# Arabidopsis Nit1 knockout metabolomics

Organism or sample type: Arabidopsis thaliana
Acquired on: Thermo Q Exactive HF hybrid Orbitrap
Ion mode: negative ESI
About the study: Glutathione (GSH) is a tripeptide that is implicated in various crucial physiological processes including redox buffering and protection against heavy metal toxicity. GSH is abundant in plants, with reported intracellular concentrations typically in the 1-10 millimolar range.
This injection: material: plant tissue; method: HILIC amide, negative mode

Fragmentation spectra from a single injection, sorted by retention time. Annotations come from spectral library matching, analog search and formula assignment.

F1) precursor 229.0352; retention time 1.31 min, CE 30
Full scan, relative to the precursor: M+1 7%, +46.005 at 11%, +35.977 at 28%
111.044; 100 (C6H7O2- loss of C3H2O5) / 199.025; 50 (C8H7O6- loss of CH2O) / 95.049; 49 (C6H7O- loss of C3H2O6) / 169.013; 40 (C7H5O5- loss of C2H4O2) / 139.039; 35 (C7H7O3- loss of C2H2O4) / 125.023; 30 (C6H5O3- loss of C3H4O4) / 123.044; 28 (C7H7O2- loss of C2H2O5) / 83.049; 26 (C5H7O- loss of C4H2O6) / 211.025; 22 (C9H7O6- loss of H2O) / 137.024; 21 (C7H5O3- loss of C2H4O4) / 129.018; 20 (C5H5O4- loss of C4H4O3) / 229.035; 19 (precursor) / 149.023; 19 (C8H5O3- loss of CH4O4) / 212.137; 17
What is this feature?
Ion formula C9H9O7-; adduct and structure open.

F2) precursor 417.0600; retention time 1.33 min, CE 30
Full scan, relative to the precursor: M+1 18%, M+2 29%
281.067; 100 (C13H13O7- loss of C4H5ClO3) / 321.062; 38 (C15H13O8- loss of C2H5ClO2) / 381.083; 36 (C17H17O10- loss of HCl) / 363.073; 30 (C17H15O9- loss of H3ClO) / 157.013; 28 (C6H5O5-) / 207.066; 17 (C11H11O4-) / 175.024; 12 (C6H7O6-) / 237.077; 12 (C12H13O5- loss of C5H5ClO5) / 277.072; 10 (C14H13O6- loss of C3H5ClO4) / 263.092; 8 (C14H15O5- loss of C3H3ClO5) / 178.063; 7 / 139.003; 6 / 351.073; 5 / 337.094; 5
Identity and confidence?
C17H18ClO10-; most likely C17H18O10 as [M+Cl]-. No structure assigned. Another ion of the same compound would help confirm this.

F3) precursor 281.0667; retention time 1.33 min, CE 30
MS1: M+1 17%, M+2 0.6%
207.066; 100 (C11H11O4- loss of C2H2O3) / 192.042; 89 / 281.067; 72 (precursor) / 178.063; 62 / 237.077; 46 (C12H13O5- loss of CO2) / 163.039; 40 (C9H7O3- loss of C4H6O4) / 177.019; 30 (C9H5O4- loss of C4H8O3) / 225.077; 17 (C11H13O5- loss of C2O2) / 207.029; 16 (C10H7O5- loss of C3H6O2) / 253.072; 16 (C12H13O6- loss of CO) / 224.033; 14 / 194.058; 13 / 164.047; 11 / 179.034; 9 (C9H7O4- loss of C4H6O3)
What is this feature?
Ion formula C13H13O7-; adduct and structure open.

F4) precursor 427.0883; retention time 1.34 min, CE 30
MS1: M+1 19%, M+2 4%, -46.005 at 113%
281.067; 100 (C13H13O7- loss of C5H6O5) / 321.062; 32 (C15H13O8- loss of C3H6O4) / 207.066; 21 (C11H11O4-) / 157.013; 16 (C6H5O5-) / 381.083; 15 (C17H17O10- loss of CH2O2) / 363.073; 14 (C17H15O9- loss of CH2O2 + H2O) / 237.077; 13 (C12H13O5- loss of C6H6O7) / 277.072; 9 / 178.063; 8 / 175.024; 7 (C6H7O6-) / 192.042; 6 / 253.072; 4 (C12H13O6- loss of C6H6O6) / 263.093; 4 (C14H15O5- loss of C4H4O7)
What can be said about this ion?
Ion formula C18H19O12-; adduct and structure open. Another ion of the same compound would help confirm this.

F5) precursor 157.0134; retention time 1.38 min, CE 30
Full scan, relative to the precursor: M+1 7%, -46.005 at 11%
139.003; 100 / 111.008; 89 (C5H3O3- loss of CH2O2) / 83.013; 57 (C4H3O2- loss of C2H2O3) / 157.013; 10 (precursor) / 85.028; 7 (C4H5O2- loss of C2O3) / 113.060; 7 / 67.018; 5 (C4H3O- loss of C2H2O4) / 57.033; 5 (C3H5O- loss of C3O4) / 127.003; 4 (C5H3O4- loss of CH2O) / 71.012; 4 (C3H3O2- loss of C3H2O3)
What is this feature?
Ion formula C6H5O5-; adduct and structure open.

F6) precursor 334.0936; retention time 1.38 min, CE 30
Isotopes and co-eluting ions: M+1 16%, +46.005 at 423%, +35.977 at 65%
146.060; 100 (C9H8NO- loss of C7H8O6) / 115.003; 81 (C4H3O4-) / 157.013; 30 (C6H5O5- loss of C10H11NO2) / 139.003; 21 / 274.073; 15 / 216.066; 14 (C12H10NO3- loss of C4H6O4) / 175.024; 14 (C6H7O6- loss of C10H9NO) / 131.037; 14 / 172.076; 10 (C11H10NO- loss of C5H6O6) / 113.995; 9 / 157.052; 9 / 234.077; 8 (C12H12NO4- loss of C4H4O3) / 83.013; 8 (C4H3O2-) / 111.008; 7 (C5H3O3-)
Which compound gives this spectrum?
Ion formula C16H16NO7-; adduct and structure open.

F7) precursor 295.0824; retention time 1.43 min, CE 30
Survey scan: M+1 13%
251.093; 100 (C13H15O5- loss of CO2) / 203.035; 98 (C11H7O4- loss of C3H8O3) / 218.058; 87 / 208.074; 57 / 236.069; 43 / 193.050; 38 (C10H9O4- loss of C4H6O3) / 206.058; 31 / 191.035; 29 (C10H7O4- loss of C4H8O3) / 223.097; 29 (C12H15O4- loss of C2O3) / 204.042; 18 / 205.050; 14 (C11H9O4- loss of C3H6O3) / 217.050; 14 (C12H9O4- loss of C2H6O3) / 221.046; 14 / 233.082; 14 (C13H13O4- loss of CH2O3)
Annotation?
Ion formula C14H15O7-; adduct and structure open.

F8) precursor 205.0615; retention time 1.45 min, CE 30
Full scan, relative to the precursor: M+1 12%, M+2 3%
162.055; 100 (C9H8NO2- loss of HNCO) / 205.062; 80 (precursor) / 160.040; 38 (C9H6NO2- loss of CH3NO) / 188.035; 24 (C10H6NO3- loss of NH3) / 147.032; 15 / 134.060; 8 (C8H8NO- loss of C2HNO2) / 115.003; 5
What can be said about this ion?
C10H9N2O3-; most likely C10H10N2O3 as [M-H]-. No structure assigned.
Chance of each structure for C10H10N2O3 [M-H]-: 2-[(3R)-2,4-dihydroxy-3H-indol-3-yl]acetamide, NC(=O)CC1C(=O)Nc2cccc(O)c21: 0.11; 2-(4-hydroxy-2-oxo-1,3-dihydroindol-5-yl)acetamide, NC(=O)Cc1ccc2c(c1O)CC(=O)N2: 0.04; none of these: 0.85

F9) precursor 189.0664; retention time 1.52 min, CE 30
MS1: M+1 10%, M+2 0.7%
146.060; 100 (C9H8NO- loss of HNCO) / 144.045; 96 (C9H6NO- loss of CH3NO) / 189.067; 70 (precursor) / 82.953; 36 / 172.040; 30 (C10H6NO2- loss of NH3) / 162.055; 20 (C9H8NO2- loss of HCN) / 115.003; 12 / 128.049; 11 (C9H6N- loss of CH3NO2) / 60.992; 11 / 59.012; 9 (C2H3O2- loss of C8H6N2) / 143.864; 8 / 100.952; 6 / 71.012; 5 (C3H3O2- loss of C7H6N2) / 116.049; 5 (C8H6N- loss of C2H3NO2)
Annotation?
C10H9N2O2-; most likely C10H10N2O2 as [M-H]-. No structure assigned. Class: Indoles and derivatives.
Chance of each structure for C10H10N2O2 [M-H]-: 2-(2-hydroxy-1H-indol-3-yl)acetamide, NC(=O)Cc1c(O)[nH]c2ccccc12: 0.27; 2-(4-hydroxy-1H-indol-3-yl)acetamide, NC(=O)Cc1c[nH]c2cccc(O)c12: 0.17; 2-(1-hydroxyindol-3-yl)acetamide, NC(=O)Cc1cn(O)c2ccccc12: 0.04; 2-(5-hydroxy-1H-indol-3-yl)acetamide, NC(=O)Cc1c[nH]c2ccc(O)cc12: 0.04; NC(=O)Cc1c[nH]c2c(O)cccc12 (in silico): 0.03; none of these: 0.45

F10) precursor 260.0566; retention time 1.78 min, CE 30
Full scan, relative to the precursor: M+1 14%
202.051; 100 (C11H8NO3- loss of C2H2O2) / 184.040; 79 (C11H6NO2- loss of C2H4O3) / 158.060; 49 (C10H8NO- loss of C3H2O4) / 188.071; 38 (C11H10NO2- loss of C2O3) / 132.045; 36 (C8H6NO- loss of C5H4O4) / 260.057; 30 (precursor) / 160.076; 21 (C10H10NO- loss of C3O4) / 221.842; 18 / 131.037; 13 / 146.060; 10 (C9H8NO- loss of C4H2O4) / 144.044; 10 (C9H6NO- loss of C4H4O4) / 223.839; 10 / 216.066; 10 (C12H10NO3- loss of CO2) / 156.045; 8 (C10H6NO- loss of C3H4O4)
Which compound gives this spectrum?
Ion formula C13H10NO5-; adduct and structure open.

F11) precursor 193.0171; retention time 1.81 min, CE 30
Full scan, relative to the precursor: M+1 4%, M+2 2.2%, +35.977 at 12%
90.985; 100 (C2H3O2S- loss of C4H6O3) / 102.985; 52 (C3H3O2S- loss of C3H6O3) / 74.990; 44 (C2H3OS- loss of C4H6O4) / 114.985; 26 (C4H3O2S- loss of C2H6O3) / 99.008; 13 (C4H3O3- loss of C2H6O2S) / 72.974; 13 (C2HOS- loss of C4H8O4)
Annotation?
Best ion formula, uncertain: C6H9O5S-.

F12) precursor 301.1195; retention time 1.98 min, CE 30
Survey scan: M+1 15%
283.109; 100 (C16H15N2O3- loss of H2O) / 161.047; 64 / 271.109; 32 (C15H15N2O3- loss of CH2O) / 301.120; 21 (precursor) / 193.038; 10 / 162.055; 8 (C9H8NO2- loss of C7H9NO2)
What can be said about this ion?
Best ion formula, uncertain: C16H17N2O4-.

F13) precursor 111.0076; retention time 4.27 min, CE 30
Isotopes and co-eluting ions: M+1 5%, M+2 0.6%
83.013; 100 (C4H3O2- loss of CO) / 55.018; 34 (C3H3O- loss of C2O2) / 111.008; 16 (precursor)
Which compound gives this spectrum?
Ion formula C5H3O3-; adduct and structure open. Possibly formed in the source.

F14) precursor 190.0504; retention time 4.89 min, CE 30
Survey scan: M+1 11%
146.060; 100 (C9H8NO- loss of CO2) / 143.864; 70 / 161.875; 30 / 190.050; 24 (precursor) / 144.045; 22 (C9H6NO- loss of CH2O2) / 61.987; 11 / 128.049; 5 (C9H6N- loss of CH2O3) / 172.040; 4 (C10H6NO2- loss of H2O)
Identity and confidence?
Ion formula C10H8NO3-; adduct and structure open.

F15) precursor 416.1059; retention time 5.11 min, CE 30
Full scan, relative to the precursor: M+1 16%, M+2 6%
96.959; 100 (HO4S-) / 416.106; 89 (precursor) / 95.951; 37 / 74.990; 35 (C2H3OS-) / 79.956; 12
Best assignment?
C14H26NO9S2-; most likely C14H27NO9S2 as [M-H]-. No structure assigned. Class: Organooxygen compounds.
Chance of each structure for C14H27NO9S2 [M-H]-: CC(C)CCCCC(=NOS(=O)(=O)O)SC1OC(CO)C(O)C(O)C1O: 0.30; CCC(C)CCCC(=NOS(=O)(=O)O)SC1OC(CO)C(O)C(O)C1O (in silico): 0.04; CCCCCCCC(=NOS(=O)(=O)O)SC1OC(CO)C(O)C(O)C1O (in silico): 0.04; none of these: 0.62

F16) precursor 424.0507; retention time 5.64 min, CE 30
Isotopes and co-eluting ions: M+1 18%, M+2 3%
133.013; 100 / 223.061; 100 / 61.987; 46 / 164.047; 32 (C6H11ClNO2-) / 308.039; 24 / 115.002; 22 (C4H3O4-) / 71.012; 9 (C3H3O2-) / 179.070; 7 (C10H11O3-) / 217.991; 7
Identity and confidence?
Ion formula C12H23ClNO9S2-; adduct and structure open. Class: Organooxygen compounds. Another ion of the same compound would help confirm this.

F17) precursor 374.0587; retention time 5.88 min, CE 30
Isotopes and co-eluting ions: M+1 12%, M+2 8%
96.959; 100 (HO4S-) / 374.059; 68 (precursor) / 74.990; 55 (C2H3OS-) / 95.951; 40 / 79.956; 11
Identity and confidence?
C11H20NO9S2-; most likely C11H21NO9S2 as [M-H]-. No structure assigned.
Chance of each structure for C11H21NO9S2 [M-H]-: CCC(C)C(=NOS(=O)(=O)O)SC1OC(CO)C(O)C(O)C1O: 0.13; Butyl glucosinolate, CCCCC(=NOS(=O)(=O)O)SC1OC(CO)C(O)C(O)C1O: 0.11; 2-Methylpropyl glucosinolate, CC(C)CC(=NOS(=O)(=O)O)SC1OC(CO)C(O)C(O)C1O: 0.03; none of these: 0.73

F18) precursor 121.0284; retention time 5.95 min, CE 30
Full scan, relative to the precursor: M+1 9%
121.028; 100 (precursor) / 93.034; 53 (C6H5O- loss of CO) / 65.002; 41 (C4HO- loss of C3H4O) / 109.913; 4
Best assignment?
C7H5O2-; most likely C7H6O2 as [M-H]-. No structure assigned.
Chance of each structure for C7H6O2 [M-H]-: 3-Hydroxybenzaldehyde, O=Cc1cccc(O)c1: 0.12; 2-Hydroxybenzaldehyde, O=Cc1ccccc1O: 0.05; 2-hydroxy-4-methylidenecyclohexa-2,5-dien-1-one, C=C1C=CC(=O)C(O)=C1: 0.05; none of these: 0.78

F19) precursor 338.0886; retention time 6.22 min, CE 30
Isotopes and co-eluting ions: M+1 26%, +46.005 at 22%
176.035; 100 (C9H6NO3- loss of C6H10O5) / 132.044; 57 (C8H6NO-) / 338.089; 19 (precursor) / 175.027; 14
Identity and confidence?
C15H16NO8-; most likely C15H17NO8 as [M-H]-. No structure assigned.

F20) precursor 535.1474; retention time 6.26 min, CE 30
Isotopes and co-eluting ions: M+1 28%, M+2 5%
223.061; 100 (C11H11O5-) / 165.055; 63 (C9H9O3-) / 195.066; 48 (C10H11O4-) / 208.037; 25 / 150.031; 13 / 164.047; 12 / 419.136; 11 / 71.013; 10 (C3H3O2-) / 371.114; 9 / 115.002; 7 (C4H3O4-) / 194.049; 5 / 179.071; 5 / 149.024; 4 (C8H5O3-)
Best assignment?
Formula C25H28O13, ion [M-H]-. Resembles Feruloylmalate(4-O-8)Sinapylalcohol-2 (COc1cc(C=CC(=O)OC(CC(=O)O)C(=O)O)ccc1OC(CO)C(O)c1cc(OC)c(O)c(OC)c1) but not peak for peak; possibly an isomer.
